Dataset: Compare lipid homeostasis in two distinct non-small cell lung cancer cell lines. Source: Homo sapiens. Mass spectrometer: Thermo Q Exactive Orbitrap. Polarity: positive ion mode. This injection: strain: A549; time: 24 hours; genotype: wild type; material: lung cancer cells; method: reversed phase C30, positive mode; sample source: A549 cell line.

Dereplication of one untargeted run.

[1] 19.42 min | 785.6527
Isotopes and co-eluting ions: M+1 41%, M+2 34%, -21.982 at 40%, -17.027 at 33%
strong (>30%): 184.073 [C5H15NO4P+]
medium (5-30%): 86.096 [C5H12N+]
Result: sphingomyelin; SM 40:2;O2; C45H89N2O6P; [M+H]+.

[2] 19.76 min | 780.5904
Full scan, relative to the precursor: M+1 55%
strong (>30%): 67.054 [C5H7+] 79.054 [C6H7+] 81.070 [C6H9+] 91.054 [C7H7+] 93.070 [C7H9+] 95.085 [C7H11+] 119.085 [C9H11+] 121.101 [C9H13+] 133.101 [C10H13+] 184.073 [C5H15NO4P+] 322.347 [C22H44N+] 361.273 [C23H37O3+] 420.324
medium (5-30%): 55.055 [C4H7+] 83.086 [C6H11+] 105.070 [C8H9+] 107.085 [C8H11+] 129.055 [C6H9O3+] 131.085 [C10H11+] 135.117 [C10H15+] 143.085 [C11H11+] 145.101 [C11H13+] 171.116 [C13H15+] 203.180 [C15H23+] 299.141 [C15H24O4P+] 356.944 386.896 555.466
Result: Ion formula C45H83NO7P+; adduct and structure open. Likely class: Glycerophospholipids. Estimated probability 1.00.

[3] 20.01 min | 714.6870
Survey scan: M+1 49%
strong (>30%): 105.070 [C8H9+] 386.341 [C26H44NO+]
medium (5-30%): 403.367 [C26H47N2O+]
weak (<5%): 122.096 [C8H12N+]
Result: Level 4: C46H88N3O2+.

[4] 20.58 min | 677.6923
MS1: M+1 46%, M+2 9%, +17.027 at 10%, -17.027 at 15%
strong (>30%): 100.112 [C6H14N+] 383.399 [C24H51N2O+] 411.431 [C26H55N2O+]
medium (5-30%): 117.139 [C6H17N2+] 366.373 [C24H48NO+] 394.406 [C26H52NO+] 677.693 [C44H89N2O2+ precursor]
Result: Likely formula C44H88N2O2 ([M+H]+, ion C44H89N2O2+). Estimated probability 0.91.
Structure candidates for C44H88N2O2 [M+H]+, most likely first: CCCCCCCCCCCCCCCCCCCC(=O)NCCCCCCNC(=O)CCCCCCCCCCCCCCCCC (in silico): 16%; something else: 84%

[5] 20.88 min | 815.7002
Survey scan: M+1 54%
strong (>30%): 184.073 [C5H15NO4P+]
medium (5-30%): 86.096 [C5H12N+]
Result: [M+H]+ of SM 42:1;O2, C47H95N2O6P. Estimated probability 0.93.

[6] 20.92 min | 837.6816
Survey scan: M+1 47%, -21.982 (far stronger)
strong (>30%): 86.096 [C5H12N+] 146.982 [C2H5NaO4P+] 184.073 654.616 778.609 [C44H86NNaO6P+]
weak (<5%): 125.000 254.911 369.768 498.493 610.048
Result: Ion formula C47H95N2NaO6P+; adduct and structure open. Estimated probability 0.94.

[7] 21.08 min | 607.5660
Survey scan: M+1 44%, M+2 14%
strong (>30%): 57.070 [C4H9+] 71.086 [C5H11+] 81.070 [C6H9+] 83.085 [C6H11+] 85.101 [C6H13+] 95.085 [C7H11+] 97.101 [C7H13+] 109.101 [C8H13+] 607.566 [C39H75O4+ precursor]
medium (5-30%): 55.054 [C4H7+] 59.049 [C3H7O+] 67.054 [C5H7+] 69.070 [C5H9+] 100.948 111.117 [C8H15+] 123.116 [C9H15+]
Result: Ion formula C39H75O4+; adduct and structure open. Estimated probability 1.00.

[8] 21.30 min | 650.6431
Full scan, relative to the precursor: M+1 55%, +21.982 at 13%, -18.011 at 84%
strong (>30%): 264.268 [C18H34N+]
medium (5-30%): 252.269 [C17H34N+] 276.308 282.279 [C18H36NO+] 384.401
weak (<5%): 100.112 [C6H14N+] 278.314 383.399
Result: Level 3: Cer 18:1;O2/24:0 | C42H83NO3 | [M+H]+.

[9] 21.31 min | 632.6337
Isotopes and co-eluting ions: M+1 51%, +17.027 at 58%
strong (>30%): 264.268 [C18H34N+]
medium (5-30%): 252.268 [C17H34N+] 282.279 [C18H36NO+]
Result: Ion formula C42H82NO2+; adduct and structure open. Likely class: Sphingolipids. Estimated probability 1.00.

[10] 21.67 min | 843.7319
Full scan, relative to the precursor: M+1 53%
strong (>30%): 184.073 [C5H15NO4P+]
medium (5-30%): 86.096 [C5H12N+]
Result: [M+H]+ of SM 44:1;O2, C49H99N2O6P (rule-based lipid annotation).

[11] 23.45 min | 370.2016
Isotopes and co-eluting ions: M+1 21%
strong (>30%): 370.201 [C22H28NO4+ precursor]
medium (5-30%): 84.081 [C5H10N+] 325.329 328.154 [C19H22NO4+]
weak (<5%): 55.893 70.065 [C4H8N+] 86.060 [C4H8NO+] 107.049 [C7H7O+] 121.064 126.091 [C7H12NO+] 133.064 [C9H9O+] 145.065 [C10H9O+] 163.074 178.122 [C11H16NO+] 198.186 198.204 199.188 212.264 222.112 [C12H16NO3+] 286.797 302.690 324.325 352.189 [C22H26NO3+]
Result: Ion formula C22H28NO4+; adduct and structure open. Estimated probability 0.94.

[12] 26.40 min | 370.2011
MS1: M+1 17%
strong (>30%): 370.201 [C22H28NO4+ precursor]
medium (5-30%): 84.081 [C5H10N+] 325.329 328.154 [C19H22NO4+]
weak (<5%): 70.065 [C4H8N+] 81.070 [C6H9+] 83.085 [C6H11+] 86.060 [C4H8NO+] 88.925 95.086 [C7H11+] 96.081 [C6H10N+] 96.089 105.070 [C8H9+] 107.049 [C7H7O+] 109.101 [C8H13+] 110.096 [C7H12N+] 133.064 [C9H9O+] 145.064 [C10H9O+] 147.116 [C11H15+] 148.120 161.132 [C12H17+] 162.135 198.185 199.188 216.215 222.112 [C12H16NO3+] 324.325 352.191 [C22H26NO3+]
Result: Ion formula C22H28NO4+; adduct and structure open. Estimated probability 0.94.
